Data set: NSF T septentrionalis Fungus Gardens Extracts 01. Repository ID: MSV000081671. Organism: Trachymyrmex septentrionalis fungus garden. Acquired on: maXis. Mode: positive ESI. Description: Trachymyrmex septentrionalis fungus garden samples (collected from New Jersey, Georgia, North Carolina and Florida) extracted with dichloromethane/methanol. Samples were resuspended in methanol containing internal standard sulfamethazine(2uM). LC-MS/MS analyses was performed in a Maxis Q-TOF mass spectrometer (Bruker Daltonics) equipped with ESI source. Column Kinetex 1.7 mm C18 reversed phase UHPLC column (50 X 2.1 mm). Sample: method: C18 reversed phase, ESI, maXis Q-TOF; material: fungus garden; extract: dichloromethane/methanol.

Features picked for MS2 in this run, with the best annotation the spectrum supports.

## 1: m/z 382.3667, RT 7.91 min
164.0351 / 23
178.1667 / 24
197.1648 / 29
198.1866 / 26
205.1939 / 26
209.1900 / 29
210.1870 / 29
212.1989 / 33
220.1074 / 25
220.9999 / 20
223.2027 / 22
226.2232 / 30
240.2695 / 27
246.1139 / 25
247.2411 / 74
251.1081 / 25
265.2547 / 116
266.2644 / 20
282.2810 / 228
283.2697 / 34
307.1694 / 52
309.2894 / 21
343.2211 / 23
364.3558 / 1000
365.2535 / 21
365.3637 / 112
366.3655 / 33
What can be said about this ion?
Ion formula C24H48NO2+; adduct and structure open.

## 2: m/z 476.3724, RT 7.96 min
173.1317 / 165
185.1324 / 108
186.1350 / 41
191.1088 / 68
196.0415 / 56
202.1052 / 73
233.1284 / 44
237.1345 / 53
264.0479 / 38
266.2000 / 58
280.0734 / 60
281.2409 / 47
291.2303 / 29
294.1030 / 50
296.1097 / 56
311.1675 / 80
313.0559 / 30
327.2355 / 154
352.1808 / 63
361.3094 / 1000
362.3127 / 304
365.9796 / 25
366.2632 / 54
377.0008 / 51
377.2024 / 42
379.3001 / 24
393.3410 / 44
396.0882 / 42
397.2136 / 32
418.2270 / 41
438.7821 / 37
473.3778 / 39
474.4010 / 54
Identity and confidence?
Assigned ions: 361.3094 C24H41O2+, 173.1317 C13H17+. Ion formula C29H50NO4+; adduct and structure open.

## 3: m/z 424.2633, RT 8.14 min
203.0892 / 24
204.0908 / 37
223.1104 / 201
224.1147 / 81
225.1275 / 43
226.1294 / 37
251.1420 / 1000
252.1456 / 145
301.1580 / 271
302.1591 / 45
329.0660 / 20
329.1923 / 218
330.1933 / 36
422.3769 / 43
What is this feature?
Fragment formulas: 301.1580 C22H21O+, 251.1420 C18H19O+, 225.1275 C16H17O+. Likely formula C30H30O ([M+NH4]+, ion C30H34NO+).
Structure candidates for C30H30O [M+NH4]+, most likely first: 2,4,6-tris(1-phenylethyl)phenol, CC(c1ccccc1)c1cc(C(C)c2ccccc2)c(O)c(C(C)c2ccccc2)c1 29%; 2,3,6-tris(1-phenylethyl)phenol, CC(c1ccccc1)c1ccc(C(C)c2ccccc2)c(C(C)c2ccccc2)c1O 8%; 2,4,5-tris(1-phenylethyl)phenol, CC(c1ccccc1)c1cc(C(C)c2ccccc2)c(C(C)c2ccccc2)cc1O 7%; not listed 56%

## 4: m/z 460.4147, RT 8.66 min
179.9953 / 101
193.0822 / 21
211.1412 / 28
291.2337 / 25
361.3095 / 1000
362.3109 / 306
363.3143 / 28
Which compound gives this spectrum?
Ion formula C30H54NO2+; adduct and structure open.
Structure candidates, most likely first: Betulin, C=C(C)C1CCC2(CO)CCC3(C)C(CCC4C5(C)CCC(O)C(C)(C)C5CCC43C)C12 as [M+NH4]+ 30%; 4-heptoxy-N-hexadecylbenzamide, CCCCCCCCCCCCCCCCNC(=O)c1ccc(OCCCCCCC)cc1 as [M+H]+ 6%; Uvaol, CC1CCC2(CO)CCC3(C)C(=CCC4C5(C)CCC(O)C(C)(C)C5CCC43C)C2C1C as [M+NH4]+ 4%; not listed 60%

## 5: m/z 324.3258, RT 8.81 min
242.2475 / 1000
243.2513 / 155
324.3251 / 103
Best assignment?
Likely formula C21H41NO ([M+H]+, ion C21H42NO+).
Structure candidates for C21H41NO [M+H]+, most likely first: CCCCCCCCCCCCCCC(=O)NC1CCCCC1 (in silico) 10%; not listed 90%

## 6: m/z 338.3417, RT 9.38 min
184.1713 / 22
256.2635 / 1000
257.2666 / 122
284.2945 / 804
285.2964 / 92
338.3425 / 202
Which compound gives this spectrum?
Likely formula C22H43NO ([M+H]+, ion C22H44NO+).
Structure candidates for C22H43NO [M+H]+, most likely first: N-cyclohexylhexadecanamide, CCCCCCCCCCCCCCCC(=O)NC1CCCCC1 21%; not listed 79%

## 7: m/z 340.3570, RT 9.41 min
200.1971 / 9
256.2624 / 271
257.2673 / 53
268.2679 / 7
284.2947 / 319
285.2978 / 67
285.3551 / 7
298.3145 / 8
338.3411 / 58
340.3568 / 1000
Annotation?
Likely formula C22H45NO ([M+H]+, ion C22H46NO+).
